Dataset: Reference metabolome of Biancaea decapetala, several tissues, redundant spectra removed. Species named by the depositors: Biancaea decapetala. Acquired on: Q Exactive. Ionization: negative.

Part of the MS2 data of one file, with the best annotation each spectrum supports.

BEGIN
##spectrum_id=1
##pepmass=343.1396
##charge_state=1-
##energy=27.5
• 169.0870:100 C9H13O3- (loss of C7H10O5)
• 170.0903:5
• 173.0454:5 C7H9O5- (loss of C9H14O3)
• 343.1394:9 C16H23O8- (precursor)
END
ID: Tentative composition C16H23O8-. Estimated probability 0.74.

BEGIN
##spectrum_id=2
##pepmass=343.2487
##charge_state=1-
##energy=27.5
• 59.0138:2 C2H3O2-
• 61.9883:1
• 69.0346:1 C4H5O-
• 83.0504:2 C5H7O-
• 99.0815:8 C6H11O-
• 121.1023:1 C9H13-
• 125.0974:2 C8H13O-
• 137.0964:1
• 165.1287:1 C11H17O- (loss of C8H18O4)
• 171.1027:14 C9H15O3- (loss of C10H20O2)
• 175.1127:1 C12H15O- (loss of C7H20O4)
• 193.1233:15
• 194.1260:1
• 197.1547:1 C12H21O2- (loss of C7H14O3)
• 211.1333:3
• 225.1495:17 C13H21O3- (loss of C6H14O2)
• 226.1536:1
• 243.1603:6 C13H23O4- (loss of C6H12O)
• 293.2126:2 C18H29O3- (loss of CH6O2)
• 311.2239:1 C18H31O4- (loss of CH4O)
• 325.2364:1
• 343.2487:100 C19H35O5- (precursor)
END
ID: Likely formula C19H36O5 ([M-H]-, ion C19H35O5-). Class: Fatty Acyls. Estimated probability 1.00.
Chance of each structure for C19H36O5 [M-H]-: 30% 9,13-dihydroxy-12-methoxyoctadec-10-enoic acid, CCCCCC(O)C(C=CC(O)CCCCCCCC(=O)O)OC; 5% 9,13-dihydroxy-10-methoxyoctadec-11-enoic acid, CCCCCC(O)C=CC(OC)C(O)CCCCCCCC(=O)O; 4% 12,13-dihydroxy-11-methoxy-9-octadecenoic acid, CCCCCC(O)C(O)C(C=CCCCCCCCC(=O)O)OC; 61% none of these

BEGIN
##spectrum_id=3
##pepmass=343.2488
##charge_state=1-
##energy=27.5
• 59.0139:3 C2H3O2-
• 69.0344:2 C4H5O-
• 83.0506:1 C5H7O-
• 93.0019:1
• 97.0654:1 C6H9O-
• 99.0816:8 C6H11O-
• 121.1025:1 C9H13-
• 125.0970:1 C8H13O-
• 137.0970:2 C9H13O-
• 171.1026:13 C9H15O3- (loss of C10H20O2)
• 175.1127:1
• 193.1233:15
• 197.1548:1
• 211.1333:3
• 225.1494:23 C13H21O3- (loss of C6H14O2)
• 226.1533:2
• 243.1595:8
• 289.1805:7
• 293.2130:2 C18H29O3- (loss of CH6O2)
• 307.1920:1
• 325.2385:1
• 343.2487:100 C19H35O5- (precursor)
END
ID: Likely formula C19H36O5 ([M-H]-, ion C19H35O5-). Estimated probability 0.98.
Chance of each structure for C19H36O5 [M-H]-: 30% 9,13-dihydroxy-12-methoxyoctadec-10-enoic acid, CCCCCC(O)C(C=CC(O)CCCCCCCC(=O)O)OC; 5% 9,13-dihydroxy-10-methoxyoctadec-11-enoic acid, CCCCCC(O)C=CC(OC)C(O)CCCCCCCC(=O)O; 4% 12,13-dihydroxy-11-methoxy-9-octadecenoic acid, CCCCCC(O)C(O)C(C=CCCCCCCCC(=O)O)OC; 61% none of these

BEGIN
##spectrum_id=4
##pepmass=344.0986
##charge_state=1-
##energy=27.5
• 152.0479:5
• 182.0457:100 C8H8NO4- (loss of C6H10O5)
• 183.0492:5
• 344.0984:21 C14H18NO9- (precursor)
END
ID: Likely formula C14H19NO9 ([M-H]-, ion C14H18NO9-). Estimated probability 0.99.

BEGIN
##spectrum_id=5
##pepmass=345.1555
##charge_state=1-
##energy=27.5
• 55.0187:5 C3H3O-
• 59.0138:88 C2H3O2-
• 71.0138:63 C3H3O2-
• 73.0294:12 C3H5O2-
• 83.0139:9 C4H3O2-
• 85.0295:25 C4H5O2-
• 87.0089:6 C3H3O3-
• 89.0244:37 C3H5O3-
• 93.0346:21 C6H5O-
• 95.0138:5 C5H3O2-
• 99.0090:5 C4H3O3-
• 101.0244:39 C4H5O3-
• 113.0245:24 C5H5O3-
• 119.0351:18 C4H7O4-
• 120.9966:5
• 121.1023:9 C9H13-
• 161.0459:8 C6H9O5- (loss of C10H16O3)
• 173.0454:50 C7H9O5- (loss of C9H16O3)
• 191.0561:42 C7H11O6- (loss of C9H14O2)
• 197.0970:6 C14H13O- (loss of C2H12O7)
• 259.0715:17
• 345.1552:100 C16H25O8- (precursor)
END
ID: Ion formula C16H25O8-; adduct and structure open. Estimated probability 1.00.

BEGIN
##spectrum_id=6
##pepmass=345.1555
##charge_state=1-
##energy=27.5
• 55.0187:4 C3H3O-
• 57.0345:6 C3H5O-
• 59.0138:62 C2H3O2-
• 71.0138:58 C3H3O2-
• 73.0294:13 C3H5O2-
• 83.0139:10 C4H3O2-
• 85.0295:25 C4H5O2-
• 89.0245:28 C3H5O3-
• 93.0346:13 C6H5O-
• 95.0140:6 C5H3O2-
• 99.0088:5 C4H3O3-
• 101.0244:43 C4H5O3-
• 113.0245:25 C5H5O3-
• 119.0350:13 C4H7O4-
• 120.9967:15
• 121.1021:8 C9H13-
• 161.0458:7 C6H9O5- (loss of C10H16O3)
• 165.0917:4 C10H13O2- (loss of C6H12O6)
• 173.0455:24 C7H9O5- (loss of C9H16O3)
• 191.0561:24 C7H11O6- (loss of C9H14O2)
• 259.0713:6
• 345.1553:100 C16H25O8- (precursor)
END
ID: Ion formula C16H25O8-; adduct and structure open. Estimated probability 1.00.

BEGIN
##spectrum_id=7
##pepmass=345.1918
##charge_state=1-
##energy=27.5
• 183.1391:14 C11H19O2- (loss of C6H10O5)
• 195.1391:12 C12H19O2- (loss of C5H10O5)
• 213.1496:100 C12H21O3- (loss of C5H8O4)
• 214.1529:8
• 345.1927:3 C17H29O7- (precursor)
END
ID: Likely formula C17H30O7 ([M-H]-, ion C17H29O7-). Estimated probability 0.79.

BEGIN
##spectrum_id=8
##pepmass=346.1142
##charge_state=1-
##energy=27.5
• 59.0138:30 C2H3O2-
• 71.0139:8 C3H3O2-
• 78.9591:3
• 95.0503:4
• 112.0405:30 C5H6NO2-
• 124.0404:9 C6H6NO2-
• 126.0562:4 C6H8NO2-
• 140.0714:3
• 154.0509:7 C7H8NO3- (loss of C7H12O6)
• 166.0509:100 C8H8NO3- (loss of C6H12O6)
• 167.0544:4
• 182.0822:27 C9H12NO3- (loss of C5H8O6)
• 184.0616:9 C8H10NO4- (loss of C6H10O5)
• 226.0724:8 C10H12NO5- (loss of C4H8O4)
• 328.1035:6 C14H18NO8- (loss of H2O)
• 346.1143:24 C14H20NO9- (precursor)
END
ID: Likely formula C14H21NO9 ([M-H]-, ion C14H20NO9-). Estimated probability 0.98.

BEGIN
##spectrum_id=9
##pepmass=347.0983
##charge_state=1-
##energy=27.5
• 59.0138:100 C2H3O2-
• 71.0138:9 C3H3O2-
• 85.0294:5 C4H5O2-
• 101.0244:4
• 112.0404:5
• 113.0242:4 C5H5O3-
• 125.0244:7 C6H5O3-
• 161.0456:11 C6H9O5- (loss of C8H10O5)
• 166.0509:8
• 167.0544:10
• 183.0855:3
END
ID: Ion formula C14H19O10-; adduct and structure open. Estimated probability 0.99.
Chance of each structure: 19% Glucosylisomaltol, CC(=O)c1occc1OC1OC(CO)C(O)C(O)C1O as [M+CH3COO]-; 8% CC(=O)OCC1OC(O)C(OC(C)=O)C(OC(C)=O)C1OC(C)=O as [M-H]-; 7% Cc1occc(=O)c1OC1OC(CO)C(O)C(O)C1O as [M+CH3COO]-; 5% CC(=O)OCC1OC(OC(C)=O)C(O)C(OC(C)=O)C1OC(C)=O as [M-H]-; 4% CC(=O)OCC1OC(OC(C)=O)C(OC(C)=O)C(O)C1OC(C)=O as [M-H]-; 57% none of these

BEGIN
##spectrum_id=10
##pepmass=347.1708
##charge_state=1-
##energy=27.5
• 55.0187:2 C3H3O-
• 58.0058:2
• 59.0138:36 C2H3O2-
• 71.0138:25 C3H3O2-
• 72.9930:2 C2HO3-
• 73.0294:3 C3H5O2-
• 83.0139:3 C4H3O2-
• 85.0295:8 C4H5O2-
• 87.0085:1
• 89.0244:16 C3H5O3-
• 93.0344:2 C6H5O-
• 95.0137:2 C5H3O2-
• 99.0088:2 C4H3O3-
• 101.0244:16 C4H5O3-
• 113.0246:8 C5H5O3-
• 119.0350:5 C4H7O4-
• 149.0458:1
• 161.0455:1 C6H9O5- (loss of C10H18O3)
• 167.1077:11 C10H15O2- (loss of C6H12O6)
• 173.0457:2 C7H9O5- (loss of C9H18O3)
• 185.1183:6 C10H17O3- (loss of C6H10O5)
• 347.1709:100 C16H27O8- (precursor)
END
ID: Likely formula C16H28O8 ([M-H]-, ion C16H27O8-). Estimated probability 0.95.

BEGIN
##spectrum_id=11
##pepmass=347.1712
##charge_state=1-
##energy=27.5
• 55.0187:2 C3H3O-
• 57.0344:2 C3H5O-
• 58.0059:2
• 59.0138:35 C2H3O2-
• 71.0138:32 C3H3O2-
• 72.9930:4 C2HO3-
• 73.0294:11 C3H5O2-
• 83.0139:6 C4H3O2-
• 85.0295:13 C4H5O2-
• 87.0088:2 C3H3O3-
• 89.0245:13 C3H5O3-
• 95.0137:2 C5H3O2-
• 99.0089:4 C4H3O3-
• 101.0244:26 C4H5O3-
• 113.0246:10 C5H5O3-
• 119.0352:5 C4H7O4-
• 161.0456:5 C6H9O5- (loss of C10H18O3)
• 167.1081:8 C10H15O2- (loss of C6H12O6)
• 173.0453:4 C7H9O5- (loss of C9H18O3)
• 185.1181:3 C10H17O3- (loss of C6H10O5)
• 303.1812:3 C15H27O6- (loss of CO2)
• 347.1710:100 C16H27O8- (precursor)
END
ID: Likely formula C16H28O8 ([M-H]-, ion C16H27O8-). Estimated probability 0.94.

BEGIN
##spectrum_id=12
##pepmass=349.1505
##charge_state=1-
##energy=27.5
• 59.0138:100 C2H3O2-
• 71.0139:4 C3H3O2-
• 101.0243:4
• 157.0869:4
• 217.1080:7 C10H17O5- (loss of C5H8O4)
END
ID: Likely formula C15H26O9 ([M-H]-, ion C15H25O9-). Estimated probability 0.76.

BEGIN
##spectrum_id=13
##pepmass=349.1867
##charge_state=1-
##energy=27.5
• 55.0188:3 C3H3O-
• 57.0345:4 C3H5O-
• 58.0060:5
• 59.0138:100 C2H3O2-
• 71.0138:79 C3H3O2-
• 72.9931:6 C2HO3-
• 73.0295:9 C3H5O2-
• 83.0138:5 C4H3O2-
• 85.0295:26 C4H5O2-
• 87.0088:5 C3H3O3-
• 89.0244:75 C3H5O3-
• 95.0138:5 C5H3O2-
• 101.0244:54 C4H5O3-
• 113.0245:32 C5H5O3-
• 119.0350:32 C4H7O4-
• 131.0350:4 C5H7O4-
• 143.0349:6 C6H7O4-
• 161.0455:20 C6H9O5- (loss of C10H20O3)
• 179.0561:12 C6H11O6- (loss of C10H18O2)
• 187.1340:10 C10H19O3- (loss of C6H10O5)
• 191.0192:4
• 349.1864:26 C16H29O8- (precursor)
END
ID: Level 3: related to the [M-H]- ion of 2-(6-hydroxy-2,6-dimethylocta-2,7-dienoxy)-6-(hydroxymethyl)oxane-3,4,5-triol, C=CC(C)(O)CCC=C(C)COC1OC(CO)C(O)C(O)C1O, with +H2O (+18.0106 Da). Ion formula C16H29O8-. Likely change: water added: a hydrated form, or a less dehydrated ion of the same compound.

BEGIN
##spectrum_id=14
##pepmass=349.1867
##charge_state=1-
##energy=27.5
• 55.0188:3 C3H3O-
• 57.0344:5 C3H5O-
• 58.0060:4
• 59.0138:100 C2H3O2-
• 71.0138:80 C3H3O2-
• 72.9930:4 C2HO3-
• 73.0294:9 C3H5O2-
• 83.0138:6 C4H3O2-
• 85.0295:26 C4H5O2-
• 87.0086:5 C3H3O3-
• 89.0245:70 C3H5O3-
• 95.0137:6 C5H3O2-
• 99.0088:5 C4H3O3-
• 101.0244:49 C4H5O3-
• 113.0245:30 C5H5O3-
• 119.0350:31 C4H7O4-
• 131.0349:4 C5H7O4-
• 143.0349:5 C6H7O4-
• 161.0456:19 C6H9O5- (loss of C10H20O3)
• 179.0560:11 C6H11O6- (loss of C10H18O2)
• 187.1339:11 C10H19O3- (loss of C6H10O5)
• 349.1866:66 C16H29O8- (precursor)
END
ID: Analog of 2-(6-hydroxy-2,6-dimethylocta-2,7-dienoxy)-6-(hydroxymethyl)oxane-3,4,5-triol (C=CC(C)(O)CCC=C(C)COC1OC(CO)C(O)C(O)C1O); mass difference +18.0106, +H2O. Ion formula C16H29O8-. Reads as water added: a hydrated form, or a less dehydrated ion of the same compound.

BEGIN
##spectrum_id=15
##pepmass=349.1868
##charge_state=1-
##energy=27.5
• 59.0138:12 C2H3O2-
• 71.0138:11 C3H3O2-
• 73.0294:2 C3H5O2-
• 83.0140:2 C4H3O2-
• 85.0295:4 C4H5O2-
• 87.0087:2 C3H3O3-
• 89.0245:3 C3H5O3-
• 101.0244:6 C4H5O3-
• 113.0246:3 C5H5O3-
• 141.1283:2 C9H17O-
• 187.1339:38 C10H19O3- (loss of C6H10O5)
• 188.1376:2
• 331.1768:2 C16H27O7- (loss of H2O)
• 349.1866:100 C16H29O8- (precursor)
END
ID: Likely formula C16H30O8 ([M-H]-, ion C16H29O8-). Class: Fatty Acyls. Estimated probability 0.98.
Chance of each structure for C16H30O8 [M-H]-: 16% CCCCCCCCC(OC1OC(CO)C(O)C(O)C1O)C(=O)O (in silico); 84% none of these

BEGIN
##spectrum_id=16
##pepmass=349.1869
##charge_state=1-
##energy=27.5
• 58.0059:4
• 59.0138:85 C2H3O2-
• 71.0138:100 C3H3O2-
• 72.9930:6 C2HO3-
• 73.0294:22 C3H5O2-
• 83.0139:9 C4H3O2-
• 85.0295:34 C4H5O2-
• 87.0088:15 C3H3O3-
• 89.0245:43 C3H5O3-
• 95.0139:7 C5H3O2-
• 99.0087:9 C4H3O3-
• 101.0244:63 C4H5O3-
• 113.0245:39 C5H5O3-
• 119.0350:17 C4H7O4-
• 141.0922:19 C8H13O2-
• 143.0347:4 C6H7O4-
• 159.0301:7 C6H7O5- (loss of C10H22O3)
• 161.0455:37 C6H9O5- (loss of C10H20O3)
• 169.1232:5 C10H17O2- (loss of C6H12O6)
• 259.0972:4
• 261.1495:6
• 349.1863:64 C16H29O8- (precursor)
END
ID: Ion formula C16H29O8-; adduct and structure open. Estimated probability 1.00.

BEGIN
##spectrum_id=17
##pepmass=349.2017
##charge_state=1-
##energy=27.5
• 59.0138:19 C2H3O2-
• 61.9882:3
• 73.0293:2 C3H5O2-
• 109.0658:12 C7H9O-
• 121.0658:7 C8H9O-
• 123.0818:16 C8H11O-
• 135.1169:2
• 163.9207:2
• 179.1078:8 C11H15O2- (loss of C9H14O3)
• 189.1283:2 C13H17O- (loss of C7H12O4)
• 227.8291:2
• 255.1756:8 C18H23O- (loss of C2H6O4)
• 257.1913:43 C18H25O- (loss of C2H4O4)
• 258.1945:5
• 269.1917:6 C19H25O- (loss of CH4O4)
• 271.1706:2 C18H23O2- (loss of C2H6O3)
• 275.2013:12 C18H27O2- (loss of C2H2O3)
• 287.2017:27 C19H27O2- (loss of CH2O3)
• 288.2058:4
• 319.1916:32 C19H27O4- (loss of CH2O)
• 349.2022:100 C20H29O5- (precursor)
END
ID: Likely formula C20H30O5 ([M-H]-, ion C20H29O5-). Estimated probability 0.99.
Chance of each structure for C20H30O5 [M-H]-: 19% CC1(C(=O)O)CCCC2(C)C3CC(O)C4(CO)CC3(CCC12)CC4=O; 11% CC1(O)CC23CC(=O)C4C(CO)(C(=O)O)CCCC4(C)C2CCC1C3; 4% CC1(C(=O)O)CCCC2(C)C1CC(O)C13CC(=O)C(CO)(CCC21)C3; 3% CC1(C(=O)O)CCCC2(C)C1CCC13CC(=O)C(CO)(CCC21)C3O; 63% none of these

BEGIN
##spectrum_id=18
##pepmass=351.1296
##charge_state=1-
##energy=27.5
• 55.0187:3
• 59.0138:23 C2H3O2-
• 61.9883:6
• 69.0347:6 C4H5O-
• 71.0138:30 C3H3O2-
• 73.0294:12 C3H5O2-
• 83.0138:5 C4H3O2-
• 85.0295:18 C4H5O2-
• 89.0243:6 C3H5O3-
• 99.0088:6 C4H3O3-
• 101.0244:35 C4H5O3-
• 113.0244:37 C5H5O3-
• 133.0294:3
• 159.0295:5 C6H7O5- (loss of C8H16O5)
• 161.0456:25 C6H9O5- (loss of C8H14O5)
• 173.0455:11 C7H9O5- (loss of C7H14O5)
• 237.0978:100 C9H17O7- (loss of C5H6O3)
• 238.1013:6
END
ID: Ion formula C14H23O10-; adduct and structure open. Estimated probability 0.99.

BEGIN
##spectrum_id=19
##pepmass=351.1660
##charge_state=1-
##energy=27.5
• 59.0138:100 C2H3O2-
• 71.0138:26 C3H3O2-
• 85.0294:5 C4H5O2-
• 89.0245:26 C3H5O3-
• 101.0244:16 C4H5O3-
• 113.0246:9 C5H5O3-
• 119.0350:15 C4H7O4-
• 153.0922:12 C9H13O2- (loss of C6H14O7)
• 171.1028:15 C9H15O3- (loss of C6H12O6)
• 173.0455:4 C7H9O5- (loss of C8H18O4)
• 179.0565:6 C6H11O6- (loss of C9H16O3)
• 307.1302:5
• 351.1655:79 C15H27O9- (precursor)
END
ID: Ion formula C15H27O9-; adduct and structure open. Estimated probability 1.00.

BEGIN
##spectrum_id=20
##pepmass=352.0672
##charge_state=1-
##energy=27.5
• 59.0139:7 C2H3O2-
• 61.9883:100
• 71.0137:6 C3H3O2-
• 85.0295:7 C4H5O2-
• 93.0346:17 C6H5O-
• 101.0244:4 C4H5O3-
• 109.0297:4
• 111.0453:3
• 134.0376:4
• 135.0453:25 C8H7O2-
• 137.0247:4 C7H5O3-
• 151.0034:4
• 155.0354:4 C7H7O4- (loss of C8H7NO5)
• 173.0454:47 C7H9O5- (loss of C8H5NO4)
• 179.0349:23 C9H7O4- (loss of C6H7NO5)
• 191.0561:30
• 265.0721:3
• 317.0296:8
END
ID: Tentative composition C15H14NO9-. Estimated probability 0.58.
